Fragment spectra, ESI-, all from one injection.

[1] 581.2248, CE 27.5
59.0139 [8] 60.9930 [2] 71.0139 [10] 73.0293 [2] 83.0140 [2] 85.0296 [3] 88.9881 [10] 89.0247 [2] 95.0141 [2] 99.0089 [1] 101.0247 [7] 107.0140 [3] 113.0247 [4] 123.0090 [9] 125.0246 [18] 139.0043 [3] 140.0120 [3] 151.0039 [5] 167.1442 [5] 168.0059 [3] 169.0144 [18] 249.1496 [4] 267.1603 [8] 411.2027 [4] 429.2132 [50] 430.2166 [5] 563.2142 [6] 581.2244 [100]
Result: C28H37O13-; most likely C28H38O13 as [M-H]-. No structure assigned. (p = 0.97).
Peaks:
  m/z 59.0139 C2H3O2-
  m/z 71.0139 C3H3O2-
  m/z 83.0140 C4H3O2-
  m/z 85.0296 C4H5O2-
  m/z 88.9881 C2HO4-
  m/z 89.0247 C3H5O3-
  m/z 101.0247 C4H5O3-
  m/z 113.0247 C5H5O3-
  m/z 125.0246 C6H5O3-
  m/z 167.1442 C11H19O-
  m/z 169.0144 C7H5O5-
  m/z 249.1496 C15H21O3-
  m/z 267.1603 C15H23O4-
  m/z 411.2027 C21H31O8-
  m/z 429.2132 C21H33O9-
  m/z 563.2142 C28H35O12- (loss of H2O)
  m/z 581.2244 C28H37O13- precursor

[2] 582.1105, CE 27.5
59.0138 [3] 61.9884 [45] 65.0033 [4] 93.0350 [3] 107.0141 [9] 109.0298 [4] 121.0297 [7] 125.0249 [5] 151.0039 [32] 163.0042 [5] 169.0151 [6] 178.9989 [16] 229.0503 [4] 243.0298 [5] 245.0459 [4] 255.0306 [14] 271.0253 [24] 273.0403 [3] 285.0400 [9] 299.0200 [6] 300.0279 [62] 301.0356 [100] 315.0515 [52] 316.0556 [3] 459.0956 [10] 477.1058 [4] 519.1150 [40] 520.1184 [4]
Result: Level 4: C16H30N3O16P2-.
Peaks:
  m/z 109.0298 C6H5O2-
  m/z 121.0297 C7H5O2-
  m/z 125.0249 C6H5O3-
  m/z 169.0151 C7H5O5-
  m/z 243.0298 C13H7O5-
  m/z 285.0400 C15H9O6-
  m/z 300.0279 C11H11NO7P-
  m/z 459.0956 C14H25N2O11P2-

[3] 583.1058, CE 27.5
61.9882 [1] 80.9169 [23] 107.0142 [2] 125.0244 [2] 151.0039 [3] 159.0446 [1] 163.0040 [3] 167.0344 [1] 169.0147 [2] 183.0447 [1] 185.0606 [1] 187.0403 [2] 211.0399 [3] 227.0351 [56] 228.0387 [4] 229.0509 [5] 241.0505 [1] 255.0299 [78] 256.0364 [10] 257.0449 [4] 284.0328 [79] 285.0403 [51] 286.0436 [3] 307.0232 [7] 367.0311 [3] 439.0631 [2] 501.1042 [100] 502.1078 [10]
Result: Unknown.

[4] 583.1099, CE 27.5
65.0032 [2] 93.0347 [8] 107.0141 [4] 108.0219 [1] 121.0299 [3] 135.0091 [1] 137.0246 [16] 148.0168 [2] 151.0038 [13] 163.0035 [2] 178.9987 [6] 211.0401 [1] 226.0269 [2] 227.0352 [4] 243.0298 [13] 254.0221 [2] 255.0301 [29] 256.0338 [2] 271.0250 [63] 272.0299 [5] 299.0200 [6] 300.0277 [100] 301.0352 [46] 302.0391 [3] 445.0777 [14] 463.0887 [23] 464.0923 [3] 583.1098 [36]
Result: C28H23O14-; most likely C28H24O14 as [M-H]-. No structure assigned. Likely class: Flavonoids. (p = 0.99).
Peaks:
  m/z 93.0347 C6H5O-
  m/z 137.0246 C7H5O3-
  m/z 227.0352 C13H7O4-
  m/z 243.0298 C13H7O5-
  m/z 300.0277 C15H8O7-•
  m/z 301.0352 C15H9O7-
  m/z 445.0777 C21H17O11-
  m/z 463.0887 C21H19O12-
  m/z 583.1098 C28H23O14- precursor
Candidates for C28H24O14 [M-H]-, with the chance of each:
  quercetin 3-(6''-p-hydroxybenzoylgalactoside), O=C(OCC1OC(Oc2c(-c3ccc(O)c(O)c3)oc3cc(O)cc(O)c3c2=O)C(O)C(O)C1O)c1ccc(O)cc1 0.14
  O=C(OC1C(Oc2c(-c3ccc(O)c(O)c3)oc3cc(O)cc(O)c3c2=O)OC(CO)C(O)C1O)c1ccc(O)cc1 (in silico) 0.12
  none of these 0.74

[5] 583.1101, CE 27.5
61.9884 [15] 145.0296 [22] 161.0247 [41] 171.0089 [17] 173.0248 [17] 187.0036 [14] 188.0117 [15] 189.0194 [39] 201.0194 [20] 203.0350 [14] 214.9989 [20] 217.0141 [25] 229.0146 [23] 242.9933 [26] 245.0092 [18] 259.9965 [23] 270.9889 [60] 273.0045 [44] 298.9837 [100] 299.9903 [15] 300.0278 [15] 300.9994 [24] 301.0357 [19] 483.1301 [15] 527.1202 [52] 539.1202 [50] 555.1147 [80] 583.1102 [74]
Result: Tentative composition C28H23O14-. (p = 0.83).
Peaks:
  m/z 145.0296 C9H5O2-
  m/z 161.0247 C9H5O3-
  m/z 203.0350 C11H7O4-
  m/z 300.0278 C15H8O7-•
  m/z 301.0357 C15H9O7-
  m/z 483.1301 C25H23O10- (loss of C3O4)
  m/z 527.1202 C26H23O12- (loss of C2O2)
  m/z 539.1202 C27H23O12- (loss of CO2)
  m/z 555.1147 C27H23O13- (loss of CO)
  m/z 583.1102 C28H23O14- precursor

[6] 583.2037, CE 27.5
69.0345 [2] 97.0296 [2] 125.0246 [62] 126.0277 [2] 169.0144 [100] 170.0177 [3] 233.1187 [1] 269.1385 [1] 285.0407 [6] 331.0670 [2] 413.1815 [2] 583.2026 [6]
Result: Ion formula C27H35O14-; adduct and structure open. (p = 1.00).
Peaks:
  m/z 125.0246 C6H5O3-
  m/z 169.0144 C7H5O5-
  m/z 285.0407 C15H9O6-
  m/z 583.2026 C27H35O14- precursor

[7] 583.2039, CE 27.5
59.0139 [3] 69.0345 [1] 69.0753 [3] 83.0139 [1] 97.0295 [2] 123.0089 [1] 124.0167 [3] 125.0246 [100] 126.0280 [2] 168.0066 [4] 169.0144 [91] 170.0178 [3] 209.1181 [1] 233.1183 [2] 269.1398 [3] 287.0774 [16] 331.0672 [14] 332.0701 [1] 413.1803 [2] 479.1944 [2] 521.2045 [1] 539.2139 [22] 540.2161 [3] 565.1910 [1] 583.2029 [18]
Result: Ion formula C27H35O14-; adduct and structure open. (p = 1.00).
Peaks:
  m/z 125.0246 C6H5O3-
  m/z 169.0144 C7H5O5-
  m/z 287.0774 C12H15O8-
  m/z 331.0672 C13H15O10-
  m/z 539.2139 C26H35O12- (loss of CO2)
  m/z 583.2029 C27H35O14- precursor

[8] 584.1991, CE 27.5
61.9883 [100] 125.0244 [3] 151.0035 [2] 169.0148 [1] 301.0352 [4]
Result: The ion is best explained as C26H34NO14-.
Peaks:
  m/z 301.0352 C15H9O7-

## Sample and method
Study organism: Persicaria chinensis
Instrument: Q Exactive
Study: Reference metabolome of Persicaria chinensis, several tissues, redundant spectra removed
